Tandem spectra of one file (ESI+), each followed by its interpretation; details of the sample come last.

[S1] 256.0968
(91.0539,0.54) <C7H7+>|(92.0552,0.05)|(116.0487,0.12) <C8H6N+>|(117.0559,0.04)|(120.0447,0.04)|(152.0625,0.06)|(165.0696,0.10) <C13H9+>|(166.0749,0.04)
(167.0849,0.23) <C13H11+>|(192.0798,0.08) <C14H10N+>|(193.0881,0.51) <C14H11N+•>|(194.0954,0.49) <C14H12N+>|(195.0992,0.06)|(220.0746,0.08) <C15H10NO+>|(238.0860,1.00) <C15H12NO2+>|(239.0900,0.14)
Interpretation: Likely formula C15H13NO3 ([M+H]+, ion C15H14NO3+). (p = 0.99). Retention time: 3.8 min.
Structure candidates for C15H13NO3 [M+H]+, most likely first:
- 4-(phenacylamino)benzoic acid, O=C(O)c1ccc(NCC(=O)c2ccccc2)cc1: 0.41
- O=C(O)c1ccc2c(c1)NC(O)c1ccccc1C2: 0.16
- other: 0.43

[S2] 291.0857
(133.0264,0.04)|(134.0375,0.04)|(145.0291,0.05)|(146.0385,0.06)|(173.0215,0.07)|(174.0297,0.18) <C10H6O3+•>|(175.0375,0.04)|(177.0531,0.08)
(179.0338,0.04) <C9H7O4+>|(190.0264,0.06)|(195.0270,0.09)|(201.0186,0.08)|(203.0339,0.12) <C11H7O4+>|(205.0509,0.07)|(207.0283,0.73) <C10H7O5+>|(208.0343,0.08)
(218.0193,0.06)|(219.0287,0.03)|(221.0445,0.21) <C11H9O5+>|(233.0446,1.00) <C12H9O5+>|(234.0498,0.17)|(249.0760,0.08) <C13H13O5+>|(291.0875,0.26) <precursor>
Interpretation: Likely formula C15H14O6 ([M+H]+, ion C15H15O6+). (p = 0.95). Retention time: 4.7 min.

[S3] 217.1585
(91.0532,0.22) <C7H7+>|(105.0667,0.20)|(107.0866,0.13)|(119.0861,0.09) <C9H11+>|(121.0612,0.07)|(128.0624,0.28) <C10H8+•>|(129.0705,0.19)|(131.0851,0.33) <C10H11+>
(132.0917,0.07)|(133.0994,0.10)|(141.0714,0.12)|(142.0738,0.14)|(143.0833,0.08)|(144.0574,0.15)|(145.0614,0.12)|(145.1055,0.14)
(146.0730,0.11) <C10H10O+•>|(147.0758,0.12)|(155.0861,0.11) <C12H11+>|(157.1031,0.24)|(158.1107,0.08)|(159.0797,0.52) <C11H11O+>|(161.0956,1.00) <C11H13O+>|(162.0986,0.10)
(174.1011,0.09)|(175.1108,0.34) <C12H15O+>|(189.1267,0.25) <C13H17O+>|(217.1607,0.08)
Interpretation: Composition C15H21O+; not identified further. (p = 0.99). Retention time: 3.6 min.

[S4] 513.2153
(120.0808,0.14) <C8H10N+>|(123.0405,0.05)|(131.0493,0.27) <C9H7O+>|(145.0749,0.20) <C9H9N2+>|(181.0864,0.05) <C10H13O3+>|(207.0972,0.03)|(209.0798,0.04)|(219.1496,0.11) <C13H19N2O+>
(225.1101,0.05)|(233.1050,0.07)|(237.1089,0.03)|(247.1427,0.05) <C14H19N2O2+>|(261.1021,0.39) <C17H13N2O+>|(262.1067,0.09)|(263.1166,0.11) <C17H15N2O+>|(265.1452,0.03)
(267.1192,0.06)|(269.1375,0.03)|(275.1175,1.00) <C18H15N2O+>|(276.1204,0.19)|(277.1316,0.05)|(302.1305,0.04)|(325.1622,0.03)|(330.1230,0.05) <C20H16N3O2+>
(477.1847,0.04)|(495.2036,0.22)|(496.2081,0.07)
Interpretation: Likely formula C29H28N4O5 ([M+H]+, ion C29H29N4O5+). (p = 0.96). Retention time: 3.7 min.

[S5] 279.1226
(103.0546,0.04)|(105.0678,0.05)|(123.0806,0.07)|(123.1153,0.04)|(145.0631,0.04)|(159.0453,0.04)|(163.0386,0.04) <C9H7O3+>|(173.0223,0.07)
(175.0381,0.47) <C10H7O3+>|(176.0455,0.05)|(181.0487,0.03)|(187.0387,0.27)|(188.0435,0.04)|(189.0536,0.09) <C11H9O3+>|(191.0331,0.21) <C10H7O4+>|(192.0362,0.04)
(193.0408,0.03)|(201.0536,0.12) <C12H9O3+>|(205.0473,0.05)|(233.1162,0.09) <C14H17O3+>|(243.1018,0.28) <C15H15O3+>|(244.1048,0.03)|(261.1122,1.00) <C15H17O4+>|(262.1155,0.22)
(279.1220,0.13) <precursor>
Interpretation: Likely formula C15H18O5 ([M+H]+, ion C15H19O5+). (p = 0.96). Retention time: 4.0 min.

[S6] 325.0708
(254.0562,0.03)|(281.0442,0.48) <C16H9O5+>|(282.0509,0.21) <C16H10O5+•>|(283.0534,0.04)|(297.0755,0.05) <C17H13O5+>|(309.0386,0.05) <C17H9O6+>|(310.0470,1.00) <C17H10O6+•>|(311.0508,0.19)
(325.0708,0.58) <precursor>
Interpretation: Sterigmatocystin, C18H12O6, [M+H]+, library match (level 2). SMILES COc1cc2c(c3oc4cccc(O)c4c(=O)c13)C1C=COC1O2. Retention time: 4.5 min.

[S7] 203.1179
(115.0541,0.06) <C9H7+>|(117.0683,0.09)|(143.0726,0.18) <C10H9N+•>|(144.0803,1.00) <C10H10N+>|(145.0836,0.11)|(155.0595,0.07) <C10H7N2+>
Interpretation: Neutral formula C12H14N2O ([M+H]+); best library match N-Acetyltryptamine, SMILES O=C(C)NCCc1c[nH]c2ccccc12. Retention time: 3.1 min.

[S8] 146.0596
(89.0367,0.07)|(90.0472,0.07)|(91.0541,1.00) <C7H7+>|(92.0589,0.08)|(117.0565,0.60) <C8H7N+•>|(118.0641,0.67) <C8H8N+>|(119.0629,0.06)
Interpretation: Composition C9H8NO+; not identified further. (p = 1.00). Retention time: 2.9 min.

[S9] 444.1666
(144.0812,0.05) <C10H10N+>|(154.0650,0.03) <C11H8N+>|(171.0913,1.00) <C11H11N2+>|(172.0945,0.12)|(199.0864,0.67) <C12H11N2O+>|(200.0876,0.10)|(228.0766,0.30) <C12H10N3O2+>|(240.0765,0.07) <C13H10N3O2+>
Interpretation: BRD-K35234321-001-01-9, C24H21N5O4, [M+H]+, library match (level 2). SMILES CC1C(=O)N2c3ccccc3C3(O)CC4C(=O)NC(C)(c5nc6ccccc6c(=O)n54)N1C23. Compound class: Organoheterocyclic compounds > Diazanaphthalenes. Retention time: 3.8 min.

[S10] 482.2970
(84.0803,0.28) <C5H10N+>|(97.0633,0.04)|(115.0745,0.03)|(121.1025,0.03)|(123.0407,0.03)|(123.0789,0.05)|(135.0787,0.04)|(137.0949,0.04) <C9H13O+>
(155.1172,0.26) <C8H15N2O+>|(156.1192,0.05)|(177.0891,0.03)|(181.0849,0.05) <C10H13O3+>|(183.1133,0.20) <C9H15N2O2+>|(189.1228,0.09) <C8H17N2O3+>|(195.0992,0.05)|(197.1647,0.67) <C11H21N2O+>
(198.1668,0.11)|(205.0863,0.04) <C12H13O3+>|(209.0782,0.06)|(225.1203,0.06)|(225.1604,0.30)|(226.1626,0.04)|(235.1300,0.04)|(239.1279,0.04)
(251.1204,0.04)|(294.1853,0.04) <C20H24NO+>|(300.1920,1.00)|(301.1966,0.25)
Interpretation: Likely formula C23H39N5O6 ([M+H]+, ion C23H40N5O6+). (p = 0.90). Retention time: 5.2 min.

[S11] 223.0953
(83.0123,0.07) <C4H3O2+>|(91.0533,0.07) <C7H7+>|(95.0511,0.05)|(107.0480,0.11) <C7H7O+>|(108.0697,0.07)|(115.0532,0.07) <C9H7+>|(121.0639,0.22) <C8H9O+>|(122.0672,0.05)
(123.0798,0.11)|(131.0855,0.10) <C10H11+>|(134.0803,0.07)|(136.0838,0.06)|(149.0958,0.30) <C10H13O+>|(159.0794,0.32) <C11H11O+>|(160.0843,0.05)|(161.0571,0.09)
(162.0667,0.82) <C10H10O2+•>|(163.0755,0.37) <C10H11O2+>|(175.0708,0.05)|(177.0596,0.07)|(177.0904,1.00) <C11H13O2+>|(178.0929,0.06)|(179.1074,0.05)|(187.0737,0.12)
(189.0850,0.05)|(205.0851,0.30) <C12H13O3+>|(206.0579,0.05)|(223.0931,0.05)
Interpretation: Composition C12H15O4+; not identified further. (p = 0.92). Retention time: 2.8 min.

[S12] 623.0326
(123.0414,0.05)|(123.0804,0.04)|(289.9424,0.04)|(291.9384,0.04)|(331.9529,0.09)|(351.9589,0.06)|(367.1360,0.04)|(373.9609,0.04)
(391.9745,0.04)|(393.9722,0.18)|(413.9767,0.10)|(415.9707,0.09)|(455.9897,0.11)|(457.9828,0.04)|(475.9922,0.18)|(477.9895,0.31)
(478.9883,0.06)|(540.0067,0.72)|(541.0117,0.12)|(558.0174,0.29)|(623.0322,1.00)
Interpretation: No confident match or formula. Retention time: 4.9 min.

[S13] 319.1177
(135.0786,0.03)|(138.0306,0.03)|(150.0309,0.04)|(163.0748,0.06) <C10H11O2+>|(165.0546,0.74) <C9H9O3+>|(166.0261,0.08)|(166.0576,0.06)|(181.0495,1.00) <C9H9O4+>
(182.0544,0.11)|(190.0617,0.04)|(219.0643,0.04) <C12H11O4+>|(223.0972,0.06)|(236.0680,0.08)|(244.0722,0.03)|(245.0788,0.03)|(251.0916,0.56) <C13H15O5+>
(252.0952,0.06)|(259.0966,0.06) <C15H15O4+>|(272.0740,0.03)|(287.0947,0.04)|(319.1187,0.08) <precursor>
Interpretation: [M+H]+, C17H18O6, COC1=CC(=O)CC(C)C12Oc1cc(OC)cc(OC)c1C2=O, Dechlorogriseofulvin [level 2]. Compound class: Organoheterocyclic compounds > Benzofurans. Retention time: 3.8 min.

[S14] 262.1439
(130.0668,0.07)|(132.0809,0.08) <C9H10N+>|(143.0725,0.04)|(144.0804,1.00) <C10H10N+>|(145.0861,0.19)|(154.0647,0.03)|(156.0816,0.03)|(160.0749,0.06) <C10H10NO+>
(168.0798,0.08) <C12H10N+>|(169.0890,0.12) <C12H11N+•>|(170.0600,0.09)|(170.0951,0.08) <C12H12N+>|(182.0975,0.05)|(183.1048,0.15)|(184.1101,0.09)|(186.1273,0.05) <C13H16N+>
(188.0700,0.29) <C11H10NO2+>|(189.0724,0.03)|(197.1178,0.04)|(198.1275,0.22) <C14H16N+>|(199.1287,0.06)|(200.1436,0.52) <C14H18N+>|(201.0915,0.09)|(201.1456,0.11)
(206.0809,0.09) <C11H12NO3+>|(216.1040,0.03)|(230.1154,0.12)|(245.1409,0.24) <C15H19NO2+•>
Interpretation: Likely formula C15H19NO3 ([M+H]+, ion C15H20NO3+). (p = 0.92). Retention time: 3.3 min.

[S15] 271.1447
(159.0658,0.04)|(199.0500,0.09) <C11H7N2O2+>|(214.0734,1.00) <C12H10N2O2+•>|(215.0788,0.22)|(271.1443,0.27) <precursor>
Interpretation: Quinolactacin A, C16H18N2O2, [M+H]+, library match (level 2). SMILES c1(=O)c2c(n(C)c3ccccc13)C(C(C)CC)NC2=O. Compound class: Organoheterocyclic compounds > Quinolines and derivatives. Retention time: 3.1 min.

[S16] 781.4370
(85.0285,0.08) <C4H5O2+>|(113.0596,0.07) <C6H9O2+>|(127.0385,0.14) <C6H7O3+>|(129.0544,0.23) <C6H9O3+>|(137.0562,0.06)|(145.0500,0.08) <C6H9O4+>|(147.0651,0.17) <C6H11O4+>|(147.1171,0.10) <C11H15+>
(157.1000,0.10) <C12H13+>|(169.0488,0.09) <C8H9O4+>|(187.0612,0.16)|(189.0776,0.06)|(205.0702,0.51) <C8H13O6+>|(206.0747,0.08)|(253.1952,1.00) <C19H25+>|(254.1980,0.24)
(255.0873,0.14)|(255.2088,0.06)|(271.2067,0.06)|(297.0986,0.07)|(315.1075,0.10) <C14H19O8+>|(395.2934,0.11) <C27H39O2+>|(398.2436,0.07)|(621.3289,0.18)
(622.3297,0.08)|(763.4283,0.48)|(764.4318,0.20)|(781.4388,0.24) <precursor>
Interpretation: Likely formula C41H64O14 ([M+H]+, ion C41H65O14+). Likely class: Steroids and steroid derivatives. (p = 0.94). Retention time: 4.5 min.

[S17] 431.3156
(79.0540,0.06) <C6H7+>|(85.0657,0.06)|(97.0636,0.08) <C6H9O+>|(99.0456,0.05)|(105.0704,0.07) <C8H9+>|(107.0488,0.08) <C7H7O+>|(107.0844,0.11) <C8H11+>|(109.1009,0.07) <C8H13+>
(121.0988,0.16)|(123.0419,0.06)|(123.0810,0.09)|(133.1026,0.08)|(135.1207,0.07)|(143.0866,0.09)|(145.1001,0.08) <C11H13+>|(147.1160,0.17) <C11H15+>
(157.1015,0.22) <C12H13+>|(159.1168,0.20) <C12H15+>|(171.1140,0.10)|(175.1125,0.09)|(203.0205,0.07)|(253.1950,0.96) <C19H25+>|(254.1967,0.11)|(271.2058,1.00) <C19H27O+>
(272.2093,0.20)|(355.2639,0.08)|(413.3057,0.14)|(414.3064,0.08)
Interpretation: Likely formula C27H42O4 ([M+H]+, ion C27H43O4+). (p = 0.96). Retention time: 3.8 min.

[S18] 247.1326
(131.0847,0.08)|(143.0842,0.04)|(145.0642,1.00) <C10H9O+>|(145.1006,0.06)|(146.0678,0.10)|(158.1085,0.05)|(159.0798,0.05) <C11H11O+>|(173.0598,0.19)
(173.1317,0.17)|(185.0957,0.07)|(199.1115,0.04) <C14H15O+>|(201.1271,0.84) <C14H17O+>|(202.1300,0.10)|(229.1231,0.04)
Interpretation: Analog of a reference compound (CC(C)C(Oc1cccc2ccccc12)C(=O)O); mass difference +2.0157, +H2. That gives C15H18O3 ([M+H]+). Treat the relationship as a lead only. Retention time: 3.8 min.

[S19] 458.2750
(99.0437,0.05) <C5H7O2+>|(101.0228,0.08) <C4H5O3+>|(102.0908,0.05) <C5H12NO+>|(123.1163,0.15) <C9H15+>|(129.0540,0.12) <C6H9O3+>|(173.0806,0.26) <C8H13O4+>|(190.1076,0.03)|(230.1385,1.00) <C11H20NO4+>
(231.1418,0.13)|(256.1535,0.07) <C13H22NO4+>|(458.2747,0.11) <precursor>
Interpretation: Likely formula C23H39NO8 ([M+H]+, ion C23H40NO8+). Likely class: Carboxylic acids and derivatives. (p = 0.93). Retention time: 3.4 min.
Structure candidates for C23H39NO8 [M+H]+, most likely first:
- CCOC(=O)CCC(=O)OCCN1C(C)(C)CC(OC(=O)CCC(=O)OCC)CC1(C)C (in silico): 0.22
- other: 0.78

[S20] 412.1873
(70.0650,0.04) <C4H8N+>|(188.0710,0.25) <C11H10NO2+>|(211.0872,0.07)|(213.0657,0.21) <C12H9N2O2+>|(213.1182,0.04)|(214.0723,0.07)|(214.1245,0.07)|(215.0802,0.04) <C12H11N2O2+>
(224.1072,0.05) <C15H14NO+>|(231.0783,0.18) <C15H9N3+•>|(232.0809,0.04)|(240.1037,0.04)|(241.0605,0.19) <C13H9N2O3+>|(241.1316,0.05)|(251.1151,0.05)|(259.0712,0.36) <C13H11N2O4+>
(260.0738,0.06)|(269.1266,0.11)|(279.1137,0.05)|(282.1227,0.09) <C16H16N3O2+>|(287.1382,0.15) <C16H19N2O3+>|(297.1224,0.09) <C17H17N2O3+>|(310.1187,1.00) <C17H16N3O3+>|(311.1241,0.18)
(338.1137,0.19) <C20H18O5+•>|(339.1196,0.05)|(356.1244,0.14)|(394.1794,0.09)
Interpretation: Likely formula C22H25N3O5 ([M+H]+, ion C22H26N3O5+). (p = 0.99). Retention time: 3.4 min.
Structure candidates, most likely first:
- 12,13-dihydroxyfumitremorgin C, COc1ccc2c3c([nH]c2c1)C(C=C(C)C)N1C(=O)C2CCCN2C(=O)C1(O)C3O as [M+H]+: 0.23
- 12beta-hydroxyverruculogen TR-2, COc1ccc2c3c([nH]c2c1)C(CC(C)(C)O)N1C(=O)C2CCCN2C(=O)C1(O)C3O as [M+H-H2O]+: 0.04
- COc1ccc2c3c([nH]c2c1)C(CC(C)(C)O)N1C(=O)C2CCCN2C(=O)C1=C3O as [M+H]+ (in silico): 0.03
- other: 0.70

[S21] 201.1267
(81.0712,0.03)|(91.0544,0.05) <C7H7+>|(105.0686,0.07)|(115.0543,0.14) <C9H7+>|(116.0615,0.06)|(117.0716,0.08)|(123.0787,0.03)|(128.0625,0.14) <C10H8+•>
(129.0687,0.14) <C10H9+>|(130.0757,0.05)|(131.0854,0.16) <C10H11+>|(141.0692,0.04) <C11H9+>|(142.0756,0.06)|(143.0841,0.23)|(144.0940,0.08)|(145.0644,1.00) <C10H9O+>
(145.0998,0.10) <C11H13+>|(146.0670,0.08)|(153.0675,0.04)|(156.0921,0.05)|(157.1017,0.06) <C12H13+>|(158.1086,0.09)|(173.1301,0.06)|(185.0955,0.06) <C13H13O+>
(201.1271,0.08) <precursor>
Interpretation: Composition C14H17O+; not identified further. Possibly formed in the source. (p = 0.91). Retention time: 3.8 min.

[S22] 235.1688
(81.0712,0.12)|(91.0533,0.11) <C7H7+>|(105.0339,1.00) <C7H5O+>|(105.0678,0.40)|(117.0689,0.12) <C9H9+>|(119.0847,0.30) <C9H11+>|(121.1014,0.11) <C9H13+>|(123.0797,0.16)
(129.0685,0.23)|(131.0847,0.32) <C10H11+>|(133.0984,0.16)|(143.0884,0.12)|(145.0639,0.15)|(145.1012,0.30) <C11H13+>|(147.0796,0.12) <C10H11O+>|(147.1156,0.32) <C11H15+>
(148.1206,0.13)|(149.0963,0.11) <C10H13O+>|(157.1014,0.12) <C12H13+>|(159.0798,0.29)|(159.1178,0.15)|(161.1319,0.11) <C12H17+>|(165.0923,0.11)|(169.1019,0.12)
(177.0885,0.11)|(187.1463,0.15)|(215.1447,0.35)|(216.1474,0.12)
Interpretation: Composition C15H23O2+; not identified further. (p = 0.95). Retention time: 3.6 min.

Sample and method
Organism: Fungi
Acquired on: impact HD
Preparation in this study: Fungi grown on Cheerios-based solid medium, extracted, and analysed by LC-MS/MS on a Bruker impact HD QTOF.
Medium: Cheerios-based medium
Material: fungal culture extract
Project: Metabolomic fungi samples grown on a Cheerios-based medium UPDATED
Keywords: Metabolomic, fungi, Microbes, Cheerios
